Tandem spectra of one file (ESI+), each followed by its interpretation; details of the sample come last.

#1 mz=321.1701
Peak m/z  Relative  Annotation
321.1697  999       C18H25O5+ precursor
303.1592  761       C18H23O4+ (loss of H2O)
261.1487  404       C16H21O3+ (loss of C2H4O2)
257.1538  377       C17H21O2+ (loss of CH2O2 + H2O)
245.1176  305       C15H17O3+ (loss of C3H8O2)
285.1486  300       C18H21O3+ (loss of 2 H2O)
275.1645  280       C17H23O3+ (loss of CH2O2)
243.1382  269       C16H19O2+ (loss of C2H6O3)
215.1432  206       C15H19O+
107.0856  200       C8H11+
173.0964  198       C12H13O+
145.1013  194       C11H13+
173.1326  190       C13H17+
119.0856  182       C9H11+
Result: Ion formula C18H25O5+; adduct and structure open. RT = 423 s

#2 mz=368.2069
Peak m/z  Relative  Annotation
101.0598  999       C5H9O2+
333.1706  345       C19H25O5+ (loss of H2O + NH3)
351.1812  294       C19H27O6+ (loss of NH3)
287.1648  172       C18H23O3+ (loss of CH7NO3)
315.1599  152       C19H23O4+ (loss of 2 H2O + NH3)
305.1754  147       C18H25O4+ (loss of CH5NO2)
183.1381  145       C11H19O2+
89.0599   99        C4H9O2+
273.1490  91        C17H21O3+ (loss of C2H9NO3)
351.1432  88
269.1543  74        C18H21O2+ (loss of CH9NO4)
305.1393  74        C17H21O5+ (loss of C2H9NO)
333.1334  74
259.1699  73        C17H23O2+
Result: Ion C19H30NO6+, likely [M+NH4]+ of C19H26O6; structure open. RT = 424 s

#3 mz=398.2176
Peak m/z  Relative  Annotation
363.1807  999       C20H27O6+ (loss of H2O + NH3)
345.1700  666       C20H25O5+ (loss of 2 H2O + NH3)
317.1751  567       C19H25O4+ (loss of CH7NO3)
381.1910  557       C20H29O7+ (loss of NH3)
303.1595  439       C18H23O4+ (loss of C2H9NO3)
363.1425  410
335.1859  350       C19H27O5+ (loss of CH5NO2)
331.1542  327       C19H23O5+ (loss of CH9NO2)
321.1700  318       C18H25O5+ (loss of C2H7NO2)
299.1645  317       C19H23O3+ (loss of CH9NO4)
285.1487  313       C18H21O3+
381.1526  313
349.1654  306       C19H25O6+ (loss of CH7NO)
335.1487  280       C18H23O6+ (loss of C2H9NO)
Result: Ion C20H32NO7+, likely [M+NH4]+ of C20H28O7; structure open. RT = 425 s

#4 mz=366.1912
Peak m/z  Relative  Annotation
349.1641  999       C19H25O6+ (loss of NH3)
331.1533  893       C19H23O5+ (loss of H2O + NH3)
303.1595  514       C18H23O4+ (loss of CH5NO2)
285.1482  431       C18H21O3+ (loss of CH7NO3)
331.1903  419
313.1428  300       C19H21O4+ (loss of 2 H2O + NH3)
257.1534  250       C17H21O2+
349.2014  237
313.1796  236
343.1125  216
366.1912  206       C19H28NO6+ precursor
243.1384  191       C16H19O2+
271.1325  182       C17H19O3+ (loss of C2H9NO3)
289.1431  175       C17H21O4+ (loss of C2H7NO2)
Result: Ion C19H28NO6+, likely [M+NH4]+ of C19H24O6; structure open. RT = 425 s

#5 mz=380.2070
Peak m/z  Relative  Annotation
345.1700  999       C20H25O5+ (loss of H2O + NH3)
363.1810  850       C20H27O6+ (loss of NH3)
327.1597  529       C20H23O4+ (loss of 2 H2O + NH3)
299.1644  482       C19H23O3+ (loss of CH7NO3)
317.1751  416       C19H25O4+ (loss of CH5NO2)
271.1694  198       C18H23O2+
281.1545  189       C19H21O2+ (loss of CH9NO4)
285.1487  185       C18H21O3+ (loss of C2H9NO3)
363.1427  181
380.2080  180       C20H30NO6+ precursor
141.0912  179       C8H13O2+
303.1594  169       C18H23O4+ (loss of C2H7NO2)
185.1328  168       C14H17+
257.1538  163       C17H21O2+
Result: Ion C20H30NO6+, likely [M+NH4]+ of C20H26O6; structure open. RT = 426 s

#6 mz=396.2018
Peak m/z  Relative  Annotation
361.1646  999       C20H25O6+ (loss of H2O + NH3)
379.1750  822       C20H27O7+ (loss of NH3)
137.0598  610       C8H9O2+
333.1701  475       C19H25O5+ (loss of CH5NO2)
315.1591  438       C19H23O4+ (loss of CH7NO3)
343.1542  414       C20H23O5+ (loss of 2 H2O + NH3)
301.1438  311       C18H21O4+ (loss of C2H9NO3)
361.2023  309
319.1542  275       C18H23O5+ (loss of C2H7NO2)
201.1121  258       C10H17O4+
343.1913  238
347.1495  237       C19H23O6+ (loss of CH7NO)
255.1381  210       C17H19O2+
165.0914  207       C10H13O2+
Result: Ion C20H30NO7+, likely [M+NH4]+ of C20H26O7; structure open. RT = 426 s

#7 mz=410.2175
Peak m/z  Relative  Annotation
375.1807  999       C21H27O6+ (loss of H2O + NH3)
393.1914  744       C21H29O7+ (loss of NH3)
357.1696  565       C21H25O5+ (loss of 2 H2O + NH3)
329.1749  494       C20H25O4+ (loss of CH7NO3)
347.1858  428       C20H27O5+ (loss of CH5NO2)
393.1524  394
375.1421  390
315.1593  377       C19H23O4+ (loss of C2H9NO3)
361.1647  336       C20H25O6+ (loss of CH7NO)
343.1544  287       C20H23O5+ (loss of CH9NO2)
297.1489  280       C19H21O3+
329.2119  278
347.1482  267       C19H23O6+ (loss of C2H9NO)
333.1700  260       C19H25O5+ (loss of C2H7NO2)
Result: Ion C21H32NO7+, likely [M+NH4]+ of C21H28O7; structure open. RT = 426 s

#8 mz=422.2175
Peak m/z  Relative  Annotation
387.1807  999       C22H27O6+ (loss of H2O + NH3)
405.1913  792       C22H29O7+ (loss of NH3)
341.1750  515       C21H25O4+ (loss of CH7NO3)
369.1693  464       C22H25O5+ (loss of 2 H2O + NH3)
359.1861  411       C21H27O5+ (loss of CH5NO2)
119.0857  269       C9H11+
165.0912  269       C10H13O2+
390.2237  266
327.1593  264       C20H23O4+ (loss of C2H9NO3)
323.1645  246       C21H23O3+ (loss of CH9NO4)
405.1513  233
369.2078  229
345.1707  212       C20H25O5+ (loss of C2H7NO2)
373.1653  208       C21H25O6+ (loss of CH7NO)
Result: Ion C22H32NO7+, likely [M+NH4]+ of C22H28O7; structure open. RT = 427 s

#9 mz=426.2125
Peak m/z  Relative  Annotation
169.1225  999       C10H17O2+
391.1776  950
117.0547  884       C5H9O3+
409.1859  556       C21H29O8+ (loss of NH3)
377.1592  511       C20H25O7+ (loss of CH7NO)
359.1491  455       C20H23O6+ (loss of CH9NO2)
345.1715  451
373.1662  450       C21H25O6+ (loss of 2 H2O + NH3)
363.1825  411
331.1559  369
313.1452  328
373.2044  290
267.1434  283       C11H23O7+
391.2153  274
Result: Ion C21H32NO8+, likely [M+NH4]+ of C21H28O8; structure open. RT = 427 s

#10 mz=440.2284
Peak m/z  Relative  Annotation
405.1918  999       C22H29O7+ (loss of H2O + NH3)
387.1791  622
359.1861  586       C21H27O5+ (loss of CH7NO3)
423.2082  470
115.0755  422       C6H11O2+
345.1700  398       C20H25O5+ (loss of C2H9NO3)
377.1968  379       C21H29O6+ (loss of CH5NO2)
327.1596  375       C20H23O4+
341.1752  355       C21H25O4+ (loss of CH9NO4)
422.2698  350
373.1649  342       C21H25O6+ (loss of CH9NO2)
299.1646  326       C19H23O3+
391.1783  325
405.1512  315
Result: Ion C22H34NO8+, likely [M+NH4]+ of C22H30O8; structure open. RT = 427 s

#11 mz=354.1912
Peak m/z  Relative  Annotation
337.1647  999       C18H25O6+ (loss of NH3)
319.1542  998       C18H23O5+ (loss of H2O + NH3)
291.1592  537       C17H23O4+ (loss of CH5NO2)
273.1486  445       C17H21O3+ (loss of CH7NO3)
301.1437  399       C18H21O4+ (loss of 2 H2O + NH3)
245.1538  292       C16H21O2+
259.1331  267       C16H19O3+ (loss of C2H9NO3)
319.1906  256
305.1385  255       C17H21O5+ (loss of CH7NO)
231.1380  225       C15H19O2+
255.1382  186       C17H19O2+ (loss of CH9NO4)
301.1800  184
337.2013  180
277.1436  178       C16H21O4+ (loss of C2H7NO2)
Result: Ion C18H28NO6+, likely [M+NH4]+ of C18H24O6; structure open. RT = 428 s

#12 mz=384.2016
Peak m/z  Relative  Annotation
349.1645  999       C19H25O6+ (loss of H2O + NH3)
367.1750  696       C19H27O7+ (loss of NH3)
321.1696  519       C18H25O5+ (loss of CH5NO2)
303.1590  479       C18H23O4+ (loss of CH7NO3)
331.1535  451       C19H23O5+ (loss of 2 H2O + NH3)
335.1487  437       C18H23O6+ (loss of CH7NO)
349.2017  404
289.1434  373       C17H21O4+ (loss of C2H9NO3)
307.1544  352       C17H23O5+ (loss of C2H7NO2)
331.1904  348
317.1384  270       C18H21O5+ (loss of CH9NO2)
271.1330  244       C17H19O3+
243.1380  226       C16H19O2+
261.1488  213       C16H21O3+
Result: Ion C19H30NO7+, likely [M+NH4]+ of C19H26O7; structure open. RT = 428 s

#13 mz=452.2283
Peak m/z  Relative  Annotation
417.1902  999       C23H29O7+ (loss of H2O + NH3)
435.2045  636
399.1764  490
371.1852  463       C22H27O5+ (loss of CH7NO3)
389.1990  430
339.1590  297       C21H23O4+
357.1700  290       C21H25O5+ (loss of C2H9NO3)
353.1749  267       C22H25O4+ (loss of CH9NO4)
311.1643  246       C20H23O3+
403.1768  236       C22H27O7+ (loss of CH7NO)
385.1637  235       C22H25O6+ (loss of CH9NO2)
399.2186  221
119.0856  210       C9H11+
329.1750  210       C20H25O4+
Result: Ion C23H34NO8+, likely [M+NH4]+ of C23H30O8; structure open. RT = 429 s

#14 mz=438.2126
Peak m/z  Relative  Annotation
403.1745  999       C22H27O7+ (loss of H2O + NH3)
421.1828  865
357.1692  644       C21H25O5+ (loss of CH7NO3)
403.2135  643
375.1797  539       C21H27O6+ (loss of CH5NO2)
343.1542  522       C20H23O5+ (loss of C2H9NO3)
385.1633  478
385.2020  445
389.1573  393
357.2070  380
329.1751  371       C20H25O4+
325.1433  338       C20H21O4+
339.1589  337       C21H23O4+ (loss of CH9NO4)
371.1486  320       C21H23O6+ (loss of CH9NO2)
Result: Ion C22H32NO8+, likely [M+NH4]+ of C22H28O8; structure open. RT = 429 s

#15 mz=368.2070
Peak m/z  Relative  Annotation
333.1700  999       C19H25O5+ (loss of H2O + NH3)
101.0598  915       C5H9O2+
351.1808  873       C19H27O6+ (loss of NH3)
287.1642  553       C18H23O3+ (loss of CH7NO3)
315.1592  507       C19H23O4+ (loss of 2 H2O + NH3)
305.1749  473       C18H25O4+ (loss of CH5NO2)
129.0911  290       C7H13O2+
351.1427  272
319.1542  250       C18H23O5+ (loss of CH7NO)
259.1695  248       C17H23O2+
273.1486  248       C17H21O3+ (loss of C2H9NO3)
333.1330  226
269.1537  223       C18H21O2+ (loss of CH9NO4)
291.1595  222       C17H23O4+ (loss of C2H7NO2)
Result: Ion C19H30NO6+, likely [M+NH4]+ of C19H26O6; structure open. RT = 429 s

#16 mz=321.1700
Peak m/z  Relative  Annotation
321.1696  999       C18H25O5+ precursor
303.1593  917       C18H23O4+ (loss of H2O)
139.0755  857       C8H11O2+
261.1487  785       C16H21O3+ (loss of C2H4O2)
157.0862  504       C8H13O3+
285.1491  479       C18H21O3+ (loss of 2 H2O)
243.1381  464       C16H19O2+ (loss of C2H6O3)
257.1539  461       C17H21O2+ (loss of CH2O2 + H2O)
275.1642  453       C17H23O3+ (loss of CH2O2)
111.0805  443       C7H11O+
107.0857  399       C8H11+
93.0700   366       C7H9+
145.1013  345       C11H13+
95.0856   325       C7H11+
Result: Ion formula C18H25O5+; adduct and structure open. RT = 430 s

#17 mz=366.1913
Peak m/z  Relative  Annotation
349.1647  999       C19H25O6+ (loss of NH3)
331.1541  927       C19H23O5+ (loss of H2O + NH3)
303.1595  624       C18H23O4+ (loss of CH5NO2)
285.1487  421       C18H21O3+ (loss of CH7NO3)
331.1910  415
349.2022  321
313.1434  301       C19H21O4+ (loss of 2 H2O + NH3)
257.1539  269       C17H21O2+
313.1801  246
343.1125  218
366.1921  192       C19H28NO6+ precursor
243.1384  190       C16H19O2+
285.1845  178
289.1437  177       C17H21O4+ (loss of C2H7NO2)
Result: Ion C19H28NO6+, likely [M+NH4]+ of C19H24O6; structure open. RT = 431 s

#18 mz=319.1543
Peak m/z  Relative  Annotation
319.1538  999       C18H23O5+ precursor
301.1439  558       C18H21O4+ (loss of H2O)
273.1487  329       C17H21O3+ (loss of CH2O2)
301.1800  329
255.1387  287       C17H19O2+ (loss of CH2O2 + H2O)
259.1327  271       C16H19O3+ (loss of C2H4O2)
145.1013  232       C11H13+
95.0493   217       C6H7O+
213.1275  213       C15H17O+
155.0704  210       C8H11O3+
109.0649  209       C7H9O+
241.1218  208       C16H17O2+ (loss of C2H6O3)
171.1169  201       C13H15+
159.1168  189       C12H15+
Result: Ion formula C18H23O5+; adduct and structure open. May be an in-source fragment. RT = 431 s

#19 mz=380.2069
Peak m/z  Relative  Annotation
363.1811  999       C20H27O6+ (loss of NH3)
345.1702  995       C20H25O5+ (loss of H2O + NH3)
317.1750  538       C19H25O4+ (loss of CH5NO2)
299.1642  464       C19H23O3+ (loss of CH7NO3)
327.1592  446       C20H23O4+ (loss of 2 H2O + NH3)
380.2124  287
271.1696  222       C18H23O2+
303.1595  213       C18H23O4+ (loss of C2H7NO2)
363.1426  208
285.1488  206       C18H21O3+ (loss of C2H9NO3)
257.1537  198       C17H21O2+
345.1332  183
281.1536  165       C19H21O2+ (loss of CH9NO4)
317.1385  137       C18H21O5+ (loss of C2H9NO)
Result: Ion C20H30NO6+, likely [M+NH4]+ of C20H26O6; structure open. RT = 432 s

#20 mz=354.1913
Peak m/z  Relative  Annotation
319.1541  999       C18H23O5+ (loss of H2O + NH3)
337.1647  819       C18H25O6+ (loss of NH3)
291.1593  513       C17H23O4+ (loss of CH5NO2)
273.1487  429       C17H21O3+ (loss of CH7NO3)
319.1907  379
143.1068  355       C8H15O2+
301.1437  354       C18H21O4+ (loss of 2 H2O + NH3)
259.1331  276       C16H19O3+ (loss of C2H9NO3)
301.1801  273
245.1540  263       C16H21O2+
305.1386  213       C17H21O5+ (loss of CH7NO)
277.1436  202       C16H21O4+ (loss of C2H7NO2)
231.1383  201       C15H19O2+
337.2016  189
Result: Ion C18H28NO6+, likely [M+NH4]+ of C18H24O6; structure open. RT = 433 s

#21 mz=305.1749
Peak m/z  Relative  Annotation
305.1742  999       C18H25O4+ precursor
287.1642  486       C18H23O3+ (loss of H2O)
259.1686  164       C17H23O2+ (loss of CH2O2)
245.1532  159       C16H21O2+ (loss of C2H4O2)
263.1644  153       C16H23O3+ (loss of C2H2O)
109.0649  153       C7H9O+
151.0755  136       C9H11O2+
247.1333  115       C15H19O3+ (loss of C3H6O)
107.0856  113       C8H11+
203.1068  102       C13H15O2+
161.0963  99        C11H13O+
133.1013  98        C10H13+
159.1170  91        C12H15+
157.1014  88        C12H13+
Result: Ion formula C18H25O4+; adduct and structure open. RT = 434 s

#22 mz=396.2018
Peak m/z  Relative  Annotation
361.1644  999       C20H25O6+ (loss of H2O + NH3)
379.1755  841       C20H27O7+ (loss of NH3)
333.1698  491       C19H25O5+ (loss of CH5NO2)
315.1592  458       C19H23O4+ (loss of CH7NO3)
361.2024  420
343.1540  378       C20H23O5+ (loss of 2 H2O + NH3)
301.1438  355       C18H21O4+ (loss of C2H9NO3)
319.1541  297       C18H23O5+ (loss of C2H7NO2)
347.1490  285       C19H23O6+ (loss of CH7NO)
343.1911  277
255.1382  231       C17H19O2+
329.1385  230       C19H21O5+ (loss of CH9NO2)
315.1959  223
287.1642  213       C18H23O3+
Result: Ion C20H30NO7+, likely [M+NH4]+ of C20H26O7; structure open. RT = 435 s

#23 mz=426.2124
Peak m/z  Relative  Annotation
391.1747  999       C21H27O7+ (loss of H2O + NH3)
409.1847  562
345.1699  534       C20H25O5+ (loss of CH7NO3)
377.1596  496       C20H25O7+ (loss of CH7NO)
363.1806  485       C20H27O6+ (loss of CH5NO2)
373.1643  473       C21H25O6+ (loss of 2 H2O + NH3)
331.1540  385       C19H23O5+ (loss of C2H9NO3)
391.2143  374
359.1484  342       C20H23O6+ (loss of CH9NO2)
285.1486  317       C18H21O3+
373.2022  307
349.1649  281       C19H25O6+ (loss of C2H7NO2)
313.1436  274       C19H21O4+
327.1588  274       C20H23O4+ (loss of CH9NO4)
Result: Ion C21H32NO8+, likely [M+NH4]+ of C21H28O8; structure open. RT = 435 s

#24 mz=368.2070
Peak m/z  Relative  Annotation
157.1225  999       C9H17O2+
333.1702  609       C19H25O5+ (loss of H2O + NH3)
125.0962  579       C8H13O+
351.1809  457       C19H27O6+ (loss of NH3)
97.1013   313       C7H13+
287.1645  285       C18H23O3+ (loss of CH7NO3)
155.1068  284       C9H15O2+
305.1752  282       C18H25O4+ (loss of CH5NO2)
315.1597  270       C19H23O4+ (loss of 2 H2O + NH3)
195.1229  220       C8H19O5+
333.2071  179
351.1432  171
273.1490  160       C17H21O3+ (loss of C2H9NO3)
89.0598   153       C4H9O2+
Result: Ion formula C19H30NO6+; adduct and structure open. RT = 435 s

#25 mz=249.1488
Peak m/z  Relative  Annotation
249.1486  999       C15H21O3+ precursor
189.1275  671       C13H17O+ (loss of C2H4O2)
231.1379  559       C15H19O2+ (loss of H2O)
137.0598  406       C8H9O2+
171.1170  354       C13H15+ (loss of C2H6O3)
231.1022  347
203.1432  269       C14H19O+ (loss of CH2O2)
107.0856  252       C8H11+
125.0598  252       C7H9O2+
135.0805  230       C9H11O+
213.1276  226       C15H17O+ (loss of 2 H2O)
203.1069  221       C13H15O2+ (loss of C2H6O)
189.0914  216       C12H13O2+ (loss of C3H8O)
185.1326  209       C14H17+ (loss of CH2O2 + H2O)
Result: Ion C15H21O3+, likely [M+H]+ of C15H20O3; structure open. RT = 436 s

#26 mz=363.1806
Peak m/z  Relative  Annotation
363.1799  999       C20H27O6+ precursor
345.1699  893       C20H25O5+ (loss of H2O)
299.1643  489       C19H23O3+ (loss of CH2O2 + H2O)
327.1592  457       C20H23O4+ (loss of 2 H2O)
317.1751  367       C19H25O4+ (loss of CH2O2)
346.1711  359
285.1488  332       C18H21O3+ (loss of C2H6O3)
107.0856  290       C8H11+
257.1542  271       C17H21O2+
119.0857  266       C9H11+
328.1621  265
135.0804  247       C9H11O+
271.1689  244       C18H23O2+ (loss of C2H4O4)
243.1381  238       C16H19O2+
Result: Ion formula C20H27O6+; adduct and structure open. RT = 436 s

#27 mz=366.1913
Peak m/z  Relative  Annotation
349.1648  999       C19H25O6+ (loss of NH3)
331.1541  912       C19H23O5+ (loss of H2O + NH3)
303.1598  635       C18H23O4+ (loss of CH5NO2)
155.1068  579       C9H15O2+
331.1913  507
285.1488  424       C18H21O3+ (loss of CH7NO3)
349.2025  295
133.0861  282       C6H13O3+
343.1126  269
313.1801  266
313.1433  258       C19H21O4+ (loss of 2 H2O + NH3)
257.1539  252       C17H21O2+
89.0599   223       C4H9O2+
285.1848  215
Result: Ion C19H28NO6+, likely [M+NH4]+ of C19H24O6; structure open. RT = 437 s

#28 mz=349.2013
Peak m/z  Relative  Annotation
207.1018  999       C12H15O3+
331.1909  591       C20H27O4+ (loss of H2O)
125.0962  215       C8H13O+
107.0857  214       C8H11+
349.2019  193       C20H29O5+ precursor
161.0962  141       C11H13O+
331.1540  137
151.0756  123       C9H11O2+
313.1801  116       C20H25O3+ (loss of 2 H2O)
289.1799  113       C18H25O3+ (loss of C2H4O2)
243.1381  108       C16H19O2+
285.1490  101       C18H21O3+ (loss of C2H8O2)
303.1592  97        C18H23O4+ (loss of C2H6O)
271.1334  97        C17H19O3+ (loss of C3H10O2)
Result: Ion formula C20H29O5+; adduct and structure open. RT = 437 s

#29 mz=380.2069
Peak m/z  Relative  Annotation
345.1699  999       C20H25O5+ (loss of H2O + NH3)
363.1810  869       C20H27O6+ (loss of NH3)
317.1751  420       C19H25O4+ (loss of CH5NO2)
299.1641  406       C19H23O3+ (loss of CH7NO3)
327.1594  375       C20H23O4+ (loss of 2 H2O + NH3)
285.1486  199       C18H21O3+ (loss of C2H9NO3)
271.1693  198       C18H23O2+
380.2088  196       C20H30NO6+ precursor
303.1592  187       C18H23O4+ (loss of C2H7NO2)
257.1538  175       C17H21O2+
363.1426  173
331.1544  171       C19H23O5+ (loss of CH7NO)
313.1437  143       C19H21O4+ (loss of CH9NO2)
317.1382  138       C18H21O5+ (loss of C2H9NO)
Result: Ion C20H30NO6+, likely [M+NH4]+ of C20H26O6; structure open. RT = 438 s

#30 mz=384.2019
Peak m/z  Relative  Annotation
349.1646  999       C19H25O6+ (loss of H2O + NH3)
367.1751  760       C19H27O7+ (loss of NH3)
321.1698  599       C18H25O5+ (loss of CH5NO2)
349.2021  478
303.1591  477       C18H23O4+ (loss of CH7NO3)
331.1907  471
335.1488  454       C18H23O6+ (loss of CH7NO)
331.1539  440       C19H23O5+ (loss of 2 H2O + NH3)
289.1435  421       C17H21O4+ (loss of C2H9NO3)
307.1541  402       C17H23O5+ (loss of C2H7NO2)
317.1385  319       C18H21O5+ (loss of CH9NO2)
303.1954  284
271.1334  277       C17H19O3+
285.1486  274       C18H21O3+ (loss of CH9NO4)
Result: Ion C19H30NO7+, likely [M+NH4]+ of C19H26O7; structure open. RT = 438 s

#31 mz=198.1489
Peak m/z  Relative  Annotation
198.1491  999       C11H20NO2+ precursor
135.1170  784       C10H15+ (loss of CH5NO2)
152.1436  733       C10H18N+ (loss of CH2O2)
153.1277  323       C10H17O+ (loss of CH3NO)
107.0857  258       C8H11+ (loss of C3H9NO2)
93.0700   239       C7H9+
97.0650   209       C6H9O+
180.1380  190       C11H18NO+ (loss of H2O)
170.1539  189       C10H20NO+ (loss of CO)
81.0701   167       C6H9+
95.0856   143       C7H11+
100.0758  119       C5H10NO+ (loss of C6H10O)
79.0545   112       C6H7+
111.1172  104       C8H15+ (loss of C3H5NO2)
Result: Ion formula C11H20NO2+; adduct and structure open. RT = 438 s

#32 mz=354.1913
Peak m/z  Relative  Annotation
337.1649  999       C18H25O6+ (loss of NH3)
319.1541  989       C18H23O5+ (loss of H2O + NH3)
301.1801  583
291.1598  578       C17H23O4+ (loss of CH5NO2)
319.1910  529
273.1488  434       C17H21O3+ (loss of CH7NO3)
301.1436  310       C18H21O4+ (loss of 2 H2O + NH3)
259.1332  287       C16H19O3+ (loss of C2H9NO3)
245.1542  259       C16H21O2+
337.2017  237
305.1387  237       C17H21O5+ (loss of CH7NO)
277.1437  236       C16H21O4+ (loss of C2H7NO2)
231.1381  208       C15H19O2+
273.1848  201
Result: Ion C18H28NO6+, likely [M+NH4]+ of C18H24O6; structure open. RT = 439 s

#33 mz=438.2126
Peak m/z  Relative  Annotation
403.1747  999       C22H27O7+ (loss of H2O + NH3)
421.1817  610
403.2139  608
357.1695  547       C21H25O5+ (loss of CH7NO3)
375.1776  454
385.2022  446
385.1637  423       C22H25O6+ (loss of 2 H2O + NH3)
357.2074  369
389.1573  334
343.1540  331       C20H23O5+ (loss of C2H9NO3)
297.1490  296       C19H21O3+
361.1647  291       C20H25O6+ (loss of C2H7NO2)
329.1753  283       C20H25O4+
133.1014  282       C10H13+
Result: Ion C22H32NO8+, likely [M+NH4]+ of C22H28O8; structure open. RT = 440 s

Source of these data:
Source given for the study: Ocean Environmental Samples
Instrument: Q Exactive
Method: Q Exactive
Project: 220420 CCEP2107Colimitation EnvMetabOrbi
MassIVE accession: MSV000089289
